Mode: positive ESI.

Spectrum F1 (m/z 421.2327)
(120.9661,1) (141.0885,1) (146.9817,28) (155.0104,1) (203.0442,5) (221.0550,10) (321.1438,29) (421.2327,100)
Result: C18H39NaO7P+; most likely C18H39O7P as [M+Na]+. No structure assigned. Likely class: Organic phosphoric acids and derivatives. Estimated probability 1.00. Elutes at 10.5 min.
Structure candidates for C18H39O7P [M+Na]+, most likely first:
- Tri(butoxyethyl)phosphate, CCCCOCCOP(=O)(OCCOCCCC)OCCOCCCC (17%)
- other (83%)
Peaks:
- 421.2327 = C18H39NaO7P+ (precursor)
- 321.1438 = C12H27NaO6P+
- 221.0550 = C6H15NaO5P+
- 203.0442 = C6H13NaO4P+
- 146.9817 = C2H5NaO4P+
- 141.0885 = C6H14NaO2+

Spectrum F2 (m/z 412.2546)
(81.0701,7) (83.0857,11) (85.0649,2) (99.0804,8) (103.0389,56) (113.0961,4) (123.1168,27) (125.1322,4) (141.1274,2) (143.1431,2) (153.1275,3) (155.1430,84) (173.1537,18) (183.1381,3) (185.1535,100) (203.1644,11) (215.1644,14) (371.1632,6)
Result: C18H38NO9+; most likely C18H34O9 as [M+NH4]+. No structure assigned. Estimated probability 0.96. Elutes at 10.4 min.
Peaks:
- 215.1644 = C12H23O3+
- 203.1644 = C11H23O3+
- 185.1535 = C11H21O2+
- 173.1537 = C10H21O2+
- 155.1430 = C10H19O+
- 123.1168 = C9H15+
- 103.0389 = C4H7O3+
- 99.0804 = C6H11O+
- 83.0857 = C6H11+
- 81.0701 = C6H9+

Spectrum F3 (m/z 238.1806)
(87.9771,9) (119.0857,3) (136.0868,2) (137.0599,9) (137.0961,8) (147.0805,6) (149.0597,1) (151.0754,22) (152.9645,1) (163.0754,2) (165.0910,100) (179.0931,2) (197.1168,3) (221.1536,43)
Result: Ion formula C14H24NO2+; adduct and structure open. Estimated probability 1.00. Elutes at 10.2 min.
Peaks:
- 221.1536 = C14H21O2+ (NH3 lost)
- 165.0910 = C10H13O2+ (C4H11N lost)
- 151.0754 = C9H11O2+ (C5H13N lost)
- 137.0961 = C9H13O+
- 137.0599 = C8H9O2+

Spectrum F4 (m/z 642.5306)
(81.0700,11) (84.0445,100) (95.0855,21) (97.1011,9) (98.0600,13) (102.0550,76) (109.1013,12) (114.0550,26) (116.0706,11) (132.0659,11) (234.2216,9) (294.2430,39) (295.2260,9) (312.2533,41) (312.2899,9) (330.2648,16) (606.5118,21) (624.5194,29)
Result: Ion formula C37H72NO7+; adduct and structure open. Estimated probability 0.98. Elutes at 10.8 min.
Peaks:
- 624.5194 = C37H70NO6+ (H2O lost)
- 606.5118 = C37H68NO5+ (2 H2O lost)
- 330.2648 = C18H36NO4+
- 312.2899 = C19H38NO2+
- 312.2533 = C18H34NO3+
- 295.2260 = C18H31O3+
- 294.2430 = C18H32NO2+
- 234.2216 = C16H28N+
- 132.0659 = C5H10NO3+
- 116.0706 = C5H10NO2+
- 114.0550 = C5H8NO2+
- 109.1013 = C8H13+
- 102.0550 = C4H8NO2+
- 98.0600 = C5H8NO+
- 97.1011 = C7H13+
- 95.0855 = C7H11+
- 84.0445 = C4H6NO+
- 81.0700 = C6H9+

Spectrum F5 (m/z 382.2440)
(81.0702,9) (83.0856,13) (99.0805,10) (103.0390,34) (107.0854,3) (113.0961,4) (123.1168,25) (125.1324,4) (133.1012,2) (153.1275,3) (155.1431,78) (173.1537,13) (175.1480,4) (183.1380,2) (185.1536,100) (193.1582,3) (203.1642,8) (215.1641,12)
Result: C17H36NO8+; most likely C17H32O8 as [M+NH4]+. No structure assigned. Estimated probability 0.96. Elutes at 10.4 min.
Peaks:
- 215.1641 = C12H23O3+
- 203.1642 = C11H23O3+
- 185.1536 = C11H21O2+
- 173.1537 = C10H21O2+
- 155.1431 = C10H19O+
- 125.1324 = C9H17+
- 123.1168 = C9H15+
- 113.0961 = C7H13O+
- 103.0390 = C4H7O3+
- 99.0805 = C6H11O+
- 83.0856 = C6H11+
- 81.0702 = C6H9+

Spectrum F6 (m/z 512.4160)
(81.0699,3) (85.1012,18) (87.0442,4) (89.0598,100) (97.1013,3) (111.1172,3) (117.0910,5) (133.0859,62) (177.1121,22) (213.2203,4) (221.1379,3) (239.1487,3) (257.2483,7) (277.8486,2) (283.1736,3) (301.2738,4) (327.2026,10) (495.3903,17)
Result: Level 3: related to the [M+NH4]+ ion of Polidocanol, CCCCCCCCCCCCOCCOCCOCCOCCOCCOCCOCCOCCOCCO, with -C4H8O2 (-88.0524 Da). Formula C26H54O8, [M+NH4]+. The link is tentative. Elutes at 10.9 min.
Peaks:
- 495.3903 = C26H55O8+ (NH3 lost)
- 327.2026 = C14H31O8+
- 257.2483 = C16H33O2+
- 239.1487 = C10H23O6+
- 221.1379 = C10H21O5+
- 177.1121 = C8H17O4+
- 133.0859 = C6H13O3+
- 117.0910 = C6H13O2+
- 111.1172 = C8H15+
- 97.1013 = C7H13+
- 89.0598 = C4H9O2+
- 87.0442 = C4H7O2+
- 85.1012 = C6H13+

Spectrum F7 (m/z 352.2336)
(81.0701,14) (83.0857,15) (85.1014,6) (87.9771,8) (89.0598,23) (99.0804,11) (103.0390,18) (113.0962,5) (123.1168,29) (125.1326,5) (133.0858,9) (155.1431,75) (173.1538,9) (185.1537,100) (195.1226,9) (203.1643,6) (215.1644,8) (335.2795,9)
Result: C16H34NO7+; most likely C16H30O7 as [M+NH4]+. No structure assigned. Likely class: Carboxylic acids and derivatives. Estimated probability 0.97. Elutes at 10.4 min.
Peaks:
- 215.1644 = C12H23O3+
- 203.1643 = C11H23O3+
- 195.1226 = C8H19O5+
- 185.1537 = C11H21O2+
- 173.1538 = C10H21O2+
- 155.1431 = C10H19O+
- 133.0858 = C6H13O3+
- 125.1326 = C9H17+
- 123.1168 = C9H15+
- 113.0962 = C7H13O+
- 103.0390 = C4H7O3+
- 99.0804 = C6H11O+
- 89.0598 = C4H9O2+
- 85.1014 = C6H13+
- 83.0857 = C6H11+
- 81.0701 = C6H9+

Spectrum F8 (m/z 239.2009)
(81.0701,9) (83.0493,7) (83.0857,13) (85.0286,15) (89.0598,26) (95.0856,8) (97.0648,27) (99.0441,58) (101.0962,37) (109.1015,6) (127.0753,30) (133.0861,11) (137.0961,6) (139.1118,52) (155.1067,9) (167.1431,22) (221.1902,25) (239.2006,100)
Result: Ion formula C15H27O2+; adduct and structure open. Estimated probability 1.00. Elutes at 10.6 min.
Peaks:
- 239.2006 = C15H27O2+ (precursor)
- 221.1902 = C15H25O+ (H2O lost)
- 167.1431 = C11H19O+ (C4H8O lost)
- 155.1067 = C9H15O2+ (C6H12 lost)
- 139.1118 = C9H15O+
- 137.0961 = C9H13O+
- 127.0753 = C7H11O2+
- 109.1015 = C8H13+
- 101.0962 = C6H13O+
- 99.0441 = C5H7O2+
- 97.0648 = C6H9O+
- 95.0856 = C7H11+
- 85.0286 = C4H5O2+
- 83.0857 = C6H11+
- 83.0493 = C5H7O+
- 81.0701 = C6H9+

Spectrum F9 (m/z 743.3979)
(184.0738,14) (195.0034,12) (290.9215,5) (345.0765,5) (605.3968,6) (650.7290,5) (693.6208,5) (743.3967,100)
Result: Unknown. Elutes at 10.7 min.

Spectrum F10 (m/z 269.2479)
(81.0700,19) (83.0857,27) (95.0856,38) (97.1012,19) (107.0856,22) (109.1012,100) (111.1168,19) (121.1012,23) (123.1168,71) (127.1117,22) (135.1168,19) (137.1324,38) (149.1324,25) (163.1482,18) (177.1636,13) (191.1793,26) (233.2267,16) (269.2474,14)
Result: C17H33O2+; most likely C17H32O2 as [M+H]+. No structure assigned. Estimated probability 0.83. Elutes at 10.5 min.
Peaks:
- 269.2474 = C17H33O2+ (precursor)
- 233.2267 = C17H29+ (2 H2O lost)
- 191.1793 = C14H23+ (C3H10O2 lost)
- 137.1324 = C10H17+
- 135.1168 = C10H15+
- 127.1117 = C8H15O+
- 123.1168 = C9H15+
- 121.1012 = C9H13+
- 111.1168 = C8H15+
- 109.1012 = C8H13+
- 107.0856 = C8H11+
- 97.1012 = C7H13+
- 95.0856 = C7H11+
- 83.0857 = C6H11+
- 81.0700 = C6H9+

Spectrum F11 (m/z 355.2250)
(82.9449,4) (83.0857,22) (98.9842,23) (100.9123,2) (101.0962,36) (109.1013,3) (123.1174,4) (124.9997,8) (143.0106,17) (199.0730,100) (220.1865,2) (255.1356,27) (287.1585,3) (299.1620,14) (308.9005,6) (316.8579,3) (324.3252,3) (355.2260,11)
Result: C16H36O6P+; most likely C16H35O6P as [M+H]+. No structure assigned. Likely class: Organic phosphoric acids and derivatives. Estimated probability 0.97. Elutes at 10.4 min.
Structure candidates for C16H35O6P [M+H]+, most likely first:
- CCCCOCCOP(=O)(OCCCC)OCCOCCCC (in silico) (22%)
- other (78%)
Peaks:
- 355.2260 = C16H36O6P+ (precursor)
- 299.1620 = C12H28O6P+ (C4H8 lost)
- 255.1356 = C10H24O5P+
- 199.0730 = C6H16O5P+
- 143.0106 = C2H8O5P+
- 124.9997 = C2H6O4P+
- 101.0962 = C6H13O+
- 98.9842 = H4O4P+
- 83.0857 = C6H11+

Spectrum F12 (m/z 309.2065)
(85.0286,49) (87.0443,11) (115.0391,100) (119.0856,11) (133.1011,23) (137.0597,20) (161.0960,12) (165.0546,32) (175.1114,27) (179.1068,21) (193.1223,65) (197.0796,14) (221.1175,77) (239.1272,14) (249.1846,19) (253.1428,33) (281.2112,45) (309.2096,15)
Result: Ion formula C18H29O4+; adduct and structure open. Estimated probability 1.00. Elutes at 10.3 min.
Peaks:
- 309.2096 = C18H29O4+ (precursor)
- 281.2112 = C17H29O3+ (CO lost)
- 253.1428 = C14H21O4+ (C4H8 lost)
- 249.1846 = C16H25O2+ (C2H4O2 lost)
- 239.1272 = C13H19O4+ (C5H10 lost)
- 221.1175 = C13H17O3+ (C5H12O lost)
- 193.1223 = C12H17O2+
- 179.1068 = C11H15O2+
- 175.1114 = C12H15O+
- 165.0546 = C9H9O3+
- 161.0960 = C11H13O+
- 137.0597 = C8H9O2+
- 133.1011 = C10H13+
- 119.0856 = C9H11+
- 115.0391 = C5H7O3+
- 87.0443 = C4H7O2+
- 85.0286 = C4H5O2+

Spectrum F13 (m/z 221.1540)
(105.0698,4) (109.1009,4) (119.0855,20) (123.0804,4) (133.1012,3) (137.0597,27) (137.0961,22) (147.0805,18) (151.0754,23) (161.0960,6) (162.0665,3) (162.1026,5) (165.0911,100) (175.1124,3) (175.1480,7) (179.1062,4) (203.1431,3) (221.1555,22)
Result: Ion formula C14H21O2+; adduct and structure open. Estimated probability 1.00. Elutes at 10.2 min.
Peaks:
- 221.1555 = C14H21O2+ (precursor)
- 179.1062 = C11H15O2+ (C3H6 lost)
- 175.1480 = C13H19+ (CH2O2 lost)
- 165.0911 = C10H13O2+ (C4H8 lost)
- 161.0960 = C11H13O+ (C3H8O lost)
- 151.0754 = C9H11O2+ (C5H10 lost)
- 147.0805 = C10H11O+ (C4H10O lost)
- 137.0961 = C9H13O+ (C5H8O lost)
- 137.0597 = C8H9O2+ (C6H12 lost)
- 119.0855 = C9H11+
- 105.0698 = C8H9+

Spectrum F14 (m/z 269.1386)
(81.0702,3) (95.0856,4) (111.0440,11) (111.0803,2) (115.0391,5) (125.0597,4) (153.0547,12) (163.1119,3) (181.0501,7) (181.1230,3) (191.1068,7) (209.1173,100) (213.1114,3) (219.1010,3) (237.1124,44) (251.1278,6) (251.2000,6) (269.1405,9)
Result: Ion formula C14H21O5+; adduct and structure open. Estimated probability 1.00. Elutes at 10.1 min.
Peaks:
- 269.1405 = C14H21O5+ (precursor)
- 251.1278 = C14H19O4+ (H2O lost)
- 237.1124 = C13H17O4+ (CH4O lost)
- 209.1173 = C12H17O3+ (C2H4O2 lost)
- 191.1068 = C12H15O2+ (C2H6O3 lost)
- 181.0501 = C9H9O4+ (C5H12O lost)
- 153.0547 = C8H9O3+
- 115.0391 = C5H7O3+
- 111.0440 = C6H7O2+

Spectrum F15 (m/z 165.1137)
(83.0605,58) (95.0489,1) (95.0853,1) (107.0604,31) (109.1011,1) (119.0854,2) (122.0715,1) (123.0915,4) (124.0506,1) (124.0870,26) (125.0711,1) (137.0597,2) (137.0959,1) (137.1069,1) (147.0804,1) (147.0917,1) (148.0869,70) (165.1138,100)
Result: Ion formula C8H13N4+; adduct and structure open. Estimated probability 1.00. Elutes at 10.4 min.
Peaks:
- 165.1138 = C8H13N4+ (precursor)
- 148.0869 = C8H10N3+ (NH3 lost)
- 124.0870 = C6H10N3+ (C2H3N lost)
- 123.0915 = C7H11N2+ (CH2N2 lost)
- 107.0604 = C6H7N2+ (C2H6N2 lost)
- 83.0605 = C4H7N2+ (C4H6N2 lost)

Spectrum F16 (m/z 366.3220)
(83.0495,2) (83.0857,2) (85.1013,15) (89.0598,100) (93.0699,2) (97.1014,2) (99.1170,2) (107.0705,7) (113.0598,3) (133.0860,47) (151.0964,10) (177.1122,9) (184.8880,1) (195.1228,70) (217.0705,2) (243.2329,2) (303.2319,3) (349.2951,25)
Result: C19H44NO5+; most likely C19H40O5 as [M+NH4]+. No structure assigned. Estimated probability 0.99. Elutes at 10.7 min.
Structure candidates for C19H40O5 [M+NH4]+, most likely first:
- 2-[2-[2-(2-undecoxyethoxy)ethoxy]ethoxy]ethanol, CCCCCCCCCCCOCCOCCOCCOCCO (49%)
- other (51%)
Peaks:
- 349.2951 = C19H41O5+ (NH3 lost)
- 195.1228 = C8H19O5+
- 151.0964 = C6H15O4+
- 107.0705 = C4H11O3+
- 85.1013 = C6H13+

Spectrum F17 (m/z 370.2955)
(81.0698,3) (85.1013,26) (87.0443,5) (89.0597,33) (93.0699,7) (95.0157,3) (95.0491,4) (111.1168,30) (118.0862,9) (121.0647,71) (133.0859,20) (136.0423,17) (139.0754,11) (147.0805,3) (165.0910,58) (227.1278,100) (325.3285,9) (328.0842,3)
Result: Ion formula C21H40NO4+; adduct and structure open. Likely class: Phenol ethers. Estimated probability 1.00. Elutes at 10.8 min.
Peaks:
- 227.1278 = C12H19O4+
- 165.0910 = C10H13O2+
- 139.0754 = C8H11O2+
- 121.0647 = C8H9O+
- 111.1168 = C8H15+
- 95.0491 = C6H7O+
- 93.0699 = C7H9+
- 87.0443 = C4H7O2+
- 85.1013 = C6H13+

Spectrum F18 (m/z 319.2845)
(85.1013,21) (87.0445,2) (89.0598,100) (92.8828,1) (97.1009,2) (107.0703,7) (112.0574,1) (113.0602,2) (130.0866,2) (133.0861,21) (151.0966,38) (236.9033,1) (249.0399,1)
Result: Tentative: Triethylene Glycol Monododecyl Ether (C18H38O4, [M+H]+), CCCCCCCCCCCCOCCOCCOCCO, or a close isomer. Branching and double-bond position are not determined by this spectrum. Elutes at 10.9 min.
Peaks:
- 151.0966 = C6H15O4+
- 107.0703 = C4H11O3+
- 97.1009 = C7H13+
- 85.1013 = C6H13+

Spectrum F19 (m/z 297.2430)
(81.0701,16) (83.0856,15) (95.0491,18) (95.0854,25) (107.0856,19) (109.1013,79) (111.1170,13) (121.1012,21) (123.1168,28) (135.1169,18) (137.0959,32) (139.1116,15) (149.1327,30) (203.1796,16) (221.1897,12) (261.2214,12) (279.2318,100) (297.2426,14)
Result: Ion formula C18H33O3+; adduct and structure open. Estimated probability 1.00. Elutes at 10.3 min.
Peaks:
- 297.2426 = C18H33O3+ (precursor)
- 279.2318 = C18H31O2+ (H2O lost)
- 261.2214 = C18H29O+ (2 H2O lost)
- 221.1897 = C15H25O+ (C3H8O2 lost)
- 203.1796 = C15H23+ (C3H10O3 lost)
- 149.1327 = C11H17+
- 139.1116 = C9H15O+
- 137.0959 = C9H13O+
- 135.1169 = C10H15+
- 123.1168 = C9H15+
- 121.1012 = C9H13+
- 111.1170 = C8H15+
- 109.1013 = C8H13+
- 107.0856 = C8H11+
- 95.0854 = C7H11+
- 95.0491 = C6H7O+
- 83.0856 = C6H11+
- 81.0701 = C6H9+

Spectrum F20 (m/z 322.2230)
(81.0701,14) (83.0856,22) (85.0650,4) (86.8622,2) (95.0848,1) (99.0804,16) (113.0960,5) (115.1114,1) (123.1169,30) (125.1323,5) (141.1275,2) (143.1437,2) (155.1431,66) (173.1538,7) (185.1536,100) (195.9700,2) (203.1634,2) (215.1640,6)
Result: C15H32NO6+; most likely C15H28O6 as [M+NH4]+. No structure assigned. Estimated probability 0.98. Elutes at 10.4 min.
Structure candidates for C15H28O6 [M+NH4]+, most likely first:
- 9-(acetyloxymethoxy)nonoxymethyl acetate, CC(=O)OCOCCCCCCCCCOCOC(C)=O (16%)
- other (84%)
Peaks:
- 215.1640 = C12H23O3+
- 185.1536 = C11H21O2+
- 173.1538 = C10H21O2+
- 155.1431 = C10H19O+
- 125.1323 = C9H17+
- 123.1169 = C9H15+
- 113.0960 = C7H13O+
- 99.0804 = C6H11O+
- 83.0856 = C6H11+
- 81.0701 = C6H9+

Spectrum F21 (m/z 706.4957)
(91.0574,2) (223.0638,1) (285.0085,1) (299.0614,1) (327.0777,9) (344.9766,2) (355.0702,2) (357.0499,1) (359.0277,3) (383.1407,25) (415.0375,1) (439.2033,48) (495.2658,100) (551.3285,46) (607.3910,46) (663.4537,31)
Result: No annotation. Elutes at 11.0 min.

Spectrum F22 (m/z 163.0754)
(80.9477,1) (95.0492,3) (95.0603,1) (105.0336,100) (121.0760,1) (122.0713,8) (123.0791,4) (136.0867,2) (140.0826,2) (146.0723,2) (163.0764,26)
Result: C10H11O2+; most likely C10H10O2 as [M+H]+. No structure assigned. Estimated probability 0.96. Elutes at 10.5 min.
Structure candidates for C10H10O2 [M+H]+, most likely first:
- Allyl benzoate, C=CCOC(=O)c1ccccc1 (44%)
- Benzoylacetone, CC(=O)CC(=O)c1ccccc1 (18%)
- 1-(7-methoxycyclohepta-1,3,4,6-tetraen-1-yl)ethanone, COC1=CC=C=CC=C1C(C)=O (9%)
- other (29%)
Peaks:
- 163.0764 = C10H11O2+ (precursor)
- 105.0336 = C7H5O+ (C3H6O lost)

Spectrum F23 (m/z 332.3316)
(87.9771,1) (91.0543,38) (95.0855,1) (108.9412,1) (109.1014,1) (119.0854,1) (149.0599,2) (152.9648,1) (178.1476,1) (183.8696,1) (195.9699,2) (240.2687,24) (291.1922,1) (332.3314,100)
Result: [M]+ of C23H42N: Benzyl-dimethyl-tetradecylammonium, CCCCCCCCCCCCCC[N+](C)(C)Cc1ccccc1, or an isomer much like it. Likely class: Benzene and substituted derivatives. Estimated probability 0.99. Elutes at 10.5 min.
Structure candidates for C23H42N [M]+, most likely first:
- Benzyl-dimethyl-tetradecylammonium, CCCCCCCCCCCCCC[N+](C)(C)Cc1ccccc1 (99%)
- other (1%)
Peaks:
- 332.3314 = C23H42N+ (precursor)
- 240.2687 = C16H34N+ (C7H8 lost)
- 91.0543 = C7H7+

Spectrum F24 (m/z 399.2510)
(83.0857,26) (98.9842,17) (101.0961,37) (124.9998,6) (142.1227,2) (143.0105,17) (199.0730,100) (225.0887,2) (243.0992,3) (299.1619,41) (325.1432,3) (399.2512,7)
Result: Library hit: Tri(butoxyethyl)phosphate; C18H39O7P; [M+H]+; CCCCOCCOP(=O)(OCCOCCCC)OCCOCCCC. A positional isomer or stereoisomer could give the same spectrum. Elutes at 10.4 min.
Peaks:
- 399.2512 = C18H40O7P+ (precursor)
- 299.1619 = C12H28O6P+ from *OP(=O)(OCCOCCCC)OCCOCCCC
- 243.0992 = C8H20O6P+
- 225.0887 = C8H18O5P+
- 199.0730 = C6H16O5P+
- 143.0105 = C2H8O5P+
- 124.9998 = C2H6O4P+
- 101.0961 = C6H13O+ from *CCOCCCC
- 98.9842 = H4O4P+
- 83.0857 = C6H11+

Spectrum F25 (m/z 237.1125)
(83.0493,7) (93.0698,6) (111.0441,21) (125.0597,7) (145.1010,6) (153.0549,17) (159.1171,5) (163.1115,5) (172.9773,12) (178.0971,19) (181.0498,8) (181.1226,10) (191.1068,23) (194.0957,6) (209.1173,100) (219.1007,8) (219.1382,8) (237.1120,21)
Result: Ion formula C13H17O4+; adduct and structure open. Estimated probability 0.99. Elutes at 10.1 min.
Structure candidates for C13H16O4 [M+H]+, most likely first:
- CC1(C)CC(=O)C2=C(C1)OC1OC(=O)CC21C (6%)
- CC1(C)CC(=O)C2=C(C1)OC1(CCC(=O)O1)C2 (6%)
- other (88%)
Peaks:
- 237.1120 = C13H17O4+ (precursor)
- 219.1007 = C13H15O3+ (H2O lost)
- 209.1173 = C12H17O3+ (CO lost)
- 191.1068 = C12H15O2+ (CH2O2 lost)
- 181.1226 = C11H17O2+ (C2O2 lost)
- 181.0498 = C9H9O4+ (C4H8 lost)
- 163.1115 = C11H15O+ (C2H2O3 lost)
- 159.1171 = C12H15+ (CH2O4 lost)
- 153.0549 = C8H9O3+ (C5H8O lost)
- 145.1010 = C11H13+ (C2H4O4 lost)
- 125.0597 = C7H9O2+
- 111.0441 = C6H7O2+
- 93.0698 = C7H9+
- 83.0493 = C5H7O+

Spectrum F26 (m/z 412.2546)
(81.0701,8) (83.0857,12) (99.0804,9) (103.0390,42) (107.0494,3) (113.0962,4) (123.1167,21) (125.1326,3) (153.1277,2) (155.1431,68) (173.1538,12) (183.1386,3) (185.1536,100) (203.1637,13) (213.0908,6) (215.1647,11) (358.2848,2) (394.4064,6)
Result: C18H38NO9+; most likely C18H34O9 as [M+NH4]+. No structure assigned. Estimated probability 0.96. Elutes at 10.8 min.
Peaks:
- 215.1647 = C12H23O3+
- 213.0908 = C14H13O2+
- 203.1637 = C11H23O3+
- 185.1536 = C11H21O2+
- 173.1538 = C10H21O2+
- 155.1431 = C10H19O+
- 123.1167 = C9H15+
- 113.0962 = C7H13O+
- 103.0390 = C4H7O3+
- 99.0804 = C6H11O+
- 83.0857 = C6H11+
- 81.0701 = C6H9+

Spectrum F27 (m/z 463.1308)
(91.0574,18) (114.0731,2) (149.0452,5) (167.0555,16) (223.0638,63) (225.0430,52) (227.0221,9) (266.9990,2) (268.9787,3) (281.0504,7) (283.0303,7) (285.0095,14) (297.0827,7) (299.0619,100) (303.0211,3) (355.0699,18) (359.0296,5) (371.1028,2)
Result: Ion formula C23H22F3N2O3S+; adduct and structure open. Estimated probability 0.92. Elutes at 10.9 min.
Peaks:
- 359.0296 = C17H9F2N2O3S+
- 299.0619 = C16H9F2N2O2+
- 91.0574 = C4H11S+

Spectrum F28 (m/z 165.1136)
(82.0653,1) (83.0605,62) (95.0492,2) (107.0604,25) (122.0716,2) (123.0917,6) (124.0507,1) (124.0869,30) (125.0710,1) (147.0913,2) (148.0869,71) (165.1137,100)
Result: Ion formula C8H13N4+; adduct and structure open. Estimated probability 1.00. Elutes at 10.7 min.
Peaks:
- 165.1137 = C8H13N4+ (precursor)
- 148.0869 = C8H10N3+ (NH3 lost)
- 124.0869 = C6H10N3+ (C2H3N lost)
- 123.0917 = C7H11N2+ (CH2N2 lost)
- 107.0604 = C6H7N2+ (C2H6N2 lost)
- 83.0605 = C4H7N2+ (C4H6N2 lost)

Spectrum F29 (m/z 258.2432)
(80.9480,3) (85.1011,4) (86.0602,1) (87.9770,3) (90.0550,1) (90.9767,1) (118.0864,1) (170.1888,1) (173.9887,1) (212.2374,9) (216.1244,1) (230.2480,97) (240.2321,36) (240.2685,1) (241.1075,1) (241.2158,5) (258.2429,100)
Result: C15H32NO2+; most likely C15H31NO2 as [M+H]+. No structure assigned. Estimated probability 0.93. Elutes at 10.4 min.
Peaks:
- 258.2429 = C15H32NO2+ (precursor)
- 241.2158 = C15H29O2+ (NH3 lost)
- 240.2321 = C15H30NO+ (H2O lost)
- 230.2480 = C14H32NO+ (CO lost)
- 212.2374 = C14H30N+ (CH2O2 lost)
- 85.1011 = C6H13+

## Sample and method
Mass spectrometer: Q Exactive
Method: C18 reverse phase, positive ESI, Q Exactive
Run type: blank
Study: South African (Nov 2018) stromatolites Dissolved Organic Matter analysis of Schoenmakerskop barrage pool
